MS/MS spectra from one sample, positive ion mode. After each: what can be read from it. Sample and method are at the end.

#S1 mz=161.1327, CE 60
105.0704,100% C8H9+
91.0549,78% C7H7+
161.1328,59% precursor
119.0860,50% C9H11+
79.0550,36% C6H7+
133.1015,32% C10H13+
81.0707,29% C6H9+
67.0551,26% C5H7+
93.0706,19% C7H9+
78.9314,17%
55.0552,16% C4H7+
117.0707,13% C9H9+
116.0498,11%
95.0499,10%
Assignment: Composition C12H17+; not identified further. Retention time: 5.3 min.

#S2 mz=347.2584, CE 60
81.0706,100% C6H9+
91.0549,70% C7H7+
79.0551,69% C6H7+
105.0707,69% C8H9+
93.0706,63% C7H9+
119.0858,56% C9H11+
107.0859,48% C8H11+
255.2112,47% C19H27+
67.0551,46% C5H7+
121.1014,39% C9H13+
133.1014,38% C10H13+
55.0552,19% C4H7+
95.0861,18% C7H11+
117.0704,17% C9H9+
Assignment: Composition C22H35O3+; not identified further. Likely class: Steroids and steroid derivatives. Retention time: 4.6 min.

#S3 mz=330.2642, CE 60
73.0293,100% C3H5O2+
330.2642,33% precursor
284.2586,23%
57.0708,14% C4H9+
70.0660,7% C4H8N+
212.2381,5% C14H30N+
258.2439,5% C15H32NO2+
71.0864,4%
116.0713,3%
Assignment: Composition C18H36NO4+; not identified further. Retention time: 5.0 min.

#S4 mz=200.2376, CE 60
200.2375,100% precursor
116.1439,33% C7H18N+
57.0708,20% C4H9+
55.9354,13%
72.9380,8%
76.9338,7%
128.9511,6%
146.9612,3%
71.9300,2%
90.9485,2%
85.1020,2% C6H13+
Assignment: Composition C13H30N+; not identified further. Likely class: Organonitrogen compounds. Retention time: 4.8 min.

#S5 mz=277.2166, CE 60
123.0445,100% C7H7O2+
79.0550,65% C6H7+
67.0552,51% C5H7+
93.0706,50% C7H9+
91.0550,37% C7H7+
55.0552,35% C4H7+
81.0706,26% C6H9+
121.1017,24% C9H13+
95.0500,23% C6H7O+
107.0860,20% C8H11+
105.0704,19% C8H9+
277.2160,12% precursor
135.1171,12% C10H15+
95.0861,7% C7H11+
Assignment: Composition C18H29O2+; not identified further. Likely class: Fatty Acyls. Retention time: 5.1 min.

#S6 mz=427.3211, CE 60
105.0705,100% C8H9+
91.0548,89% C7H7+
119.0859,60% C9H11+
81.0706,53% C6H9+
79.0551,51% C6H7+
107.0859,50% C8H11+
93.0704,49% C7H9+
55.0552,41% C4H7+
67.0551,24% C5H7+
95.0862,22% C7H11+
145.1011,21% C11H13+
133.1013,21% C10H13+
143.0858,19% C11H11+
159.1181,19% C12H15+
Assignment: Composition C28H43O3+; not identified further. Retention time: 4.7 min.

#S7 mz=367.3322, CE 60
72.0816,100% C4H10N+
350.3052,49%
55.0552,22% C4H7+
367.3310,18% precursor
67.0551,18% C5H7+
81.0706,12% C6H9+
95.0863,9% C7H11+
79.0551,8% C6H7+
69.0706,7% C5H9+
93.0704,6% C7H9+
91.0548,5% C7H7+
107.0861,4%
98.0607,3%
70.0661,3%
Assignment: C22H43N2O2+; most likely C22H42N2O2 as [M+H]+. No structure assigned. Retention time: 5.2 min.

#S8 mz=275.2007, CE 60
105.0705,100% C8H9+
91.0549,84% C7H7+
93.0706,66% C7H9+
119.0859,61% C9H11+
81.0706,60% C6H9+
67.0552,55% C5H7+
79.0550,53% C6H7+
95.0862,50% C7H11+
275.2011,49% precursor
55.0552,44% C4H7+
133.1017,38% C10H13+
107.0861,33% C8H11+
147.1169,24% C11H15+
135.1170,22% C10H15+
Assignment: Composition C18H27O2+; not identified further. Likely class: Fatty Acyls. Retention time: 5.3 min.

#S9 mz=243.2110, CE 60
243.2112,100% precursor
105.0705,68% C8H9+
79.0550,63% C6H7+
91.0549,60% C7H7+
114.9562,60%
57.9357,56%
93.0705,54% C7H9+
95.0862,51% C7H11+
81.0707,51% C6H9+
132.9672,46%
67.0552,44% C5H7+
73.9306,35%
107.0861,35% C8H11+
178.9597,33%
Assignment: Composition C18H27+; not identified further. Retention time: 5.3 min.

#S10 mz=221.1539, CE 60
105.0704,100% C8H9+
79.0550,85% C6H7+
161.1327,80% C12H17+
91.0549,76% C7H7+
81.0707,70% C6H9+
119.0859,68% C9H11+
107.0861,57% C8H11+
93.0705,51% C7H9+
85.0656,46% C5H9O+
55.0552,41% C4H7+
67.0551,34% C5H7+
221.1535,28% precursor
133.1014,26% C10H13+
203.1434,21% C14H19O+
Assignment: Composition C14H21O2+; not identified further. Retention time: 5.3 min.

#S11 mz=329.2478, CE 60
105.0704,100% C8H9+
91.0548,86% C7H7+
81.0706,75% C6H9+
119.0859,68% C9H11+
93.0705,60% C7H9+
67.0551,56% C5H7+
79.0550,55% C6H7+
107.0859,40% C8H11+
255.2107,39%
145.1013,37% C11H13+
147.1171,35% C11H15+
131.0858,35% C10H11+
95.0861,30% C7H11+
117.0703,29% C9H9+
Assignment: Composition C22H33O2+; not identified further. Likely class: Fatty Acyls. Retention time: 4.5 min.

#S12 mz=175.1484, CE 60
91.0549,100% C7H7+
105.0705,67% C8H9+
175.1484,60% precursor
119.0859,59% C9H11+
81.0707,53% C6H9+
79.0550,45% C6H7+
93.0706,37% C7H9+
133.1016,28% C10H13+
67.0551,28% C5H7+
95.0861,24% C7H11+
107.0862,21% C8H11+
95.0498,20%
55.0552,17% C4H7+
147.1163,13%
Assignment: Composition C13H19+; not identified further. Retention time: 5.3 min.

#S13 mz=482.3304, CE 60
75.0271,100% C3H7S+
91.0548,10% C7H7+
105.0704,9% C8H9+
92.0536,8% C3H10NS+
81.0708,7% C6H9+
79.0551,7% C6H7+
67.0551,7% C5H7+
93.0705,6% C7H9+
131.0856,5% C10H11+
145.1014,5% C11H13+
119.0858,5% C9H11+
95.0861,5% C7H11+
107.0862,5% C8H11+
143.0855,2%
Assignment: Composition C27H48NO4S+; not identified further. Likely class: Steroids and steroid derivatives. Retention time: 4.5 min.

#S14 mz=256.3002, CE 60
256.3000,100% precursor
57.0708,35% C4H9+
71.0865,17% C5H11+
144.1749,15% C9H22N+
209.8914,2%
186.2203,2%
102.9541,1%
175.0913,1%
55.0552,1%
Assignment: Composition C17H38N+; not identified further. Likely class: Organonitrogen compounds. Retention time: 5.0 min.

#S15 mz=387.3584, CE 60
72.0816,100% C4H10N+
352.3208,68%
369.3476,52%
55.0552,31% C4H7+
67.0552,19% C5H7+
81.0707,17% C6H9+
95.0861,15% C7H11+
69.0707,6% C5H9+
91.0549,3%
79.0550,3%
105.0702,3%
83.0863,3%
109.1018,3%
57.0708,3%
Assignment: C22H47N2O3+; most likely C22H46N2O3 as [M+H]+. No structure assigned. Retention time: 4.5 min.
Structure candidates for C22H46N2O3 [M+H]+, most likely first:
  CCCCCCCCC(O)C(O)CCCCCCCC(=O)NCCCCN (in silico) 0.11
  something else 0.89

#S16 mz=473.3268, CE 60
105.0705,100% C8H9+
91.0548,79% C7H7+
119.0857,69% C9H11+
131.0857,62% C10H11+
93.0705,53% C7H9+
159.1169,51% C12H15+
133.1013,50% C10H13+
97.0656,50% C6H9O+
79.0550,49% C6H7+
81.0706,49% C6H9+
67.0552,39% C5H7+
107.0859,35% C8H11+
95.0861,34% C7H11+
145.1012,34% C11H13+
Assignment: Composition C29H45O5+; not identified further. Retention time: 4.6 min.

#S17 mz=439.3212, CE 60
119.0860,100% C9H11+
105.0705,96% C8H9+
91.0549,88% C7H7+
95.0863,75% C7H11+
93.0705,71% C7H9+
81.0707,69% C6H9+
107.0860,69% C8H11+
67.0550,66% C5H7+
145.1014,55% C11H13+
79.0550,50% C6H7+
131.0856,49% C10H11+
133.1014,45% C10H13+
121.1016,38% C9H13+
55.0551,34% C4H7+
Assignment: Composition C29H43O3+; not identified further. Retention time: 5.0 min.

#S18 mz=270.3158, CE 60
270.3156,100% precursor
186.2218,12% C12H28N+
57.0708,5% C4H9+
102.1282,3% C6H16N+
87.9288,2%
50.9280,2%
79.9608,2%
Assignment: Composition C18H40N+; not identified further. Likely class: Organonitrogen compounds. Retention time: 5.5 min.

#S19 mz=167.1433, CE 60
55.0552,100% C4H7+
84.9604,86%
69.0707,66% C5H9+
81.0707,56% C6H9+
167.1432,45% precursor
149.1328,43% C11H17+
93.0706,41% C7H9+
67.0551,41% C5H7+
83.0863,39% C6H11+
79.0550,33% C6H7+
107.0861,33% C8H11+
56.9657,27%
102.9488,26%
95.0863,21% C7H11+
Assignment: Composition C11H19O+; not identified further. Retention time: 4.5 min.

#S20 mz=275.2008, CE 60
91.0550,100% C7H7+
79.0551,69% C6H7+
180.8885,58%
105.0703,57% C8H9+
72.9380,56%
67.0552,26% C5H7+
90.9483,24%
93.0704,23% C7H9+
275.2012,20% precursor
81.0707,18% C6H9+
95.0860,16% C7H11+
143.0864,16% C11H11+
97.0653,16% C6H9O+
197.8909,15%
Assignment: Composition C18H27O2+; not identified further. Retention time: 4.7 min.

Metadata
Instrument: Thermo Q Exactive Orbitrap
Run type: pooled QC
Sample metadata: material: Feces; chromatography: Reversed phase; ACQUITY UPLC HSS T3 (100 x 2.1mm, 1.8um); duration: 2 weeks
Dataset: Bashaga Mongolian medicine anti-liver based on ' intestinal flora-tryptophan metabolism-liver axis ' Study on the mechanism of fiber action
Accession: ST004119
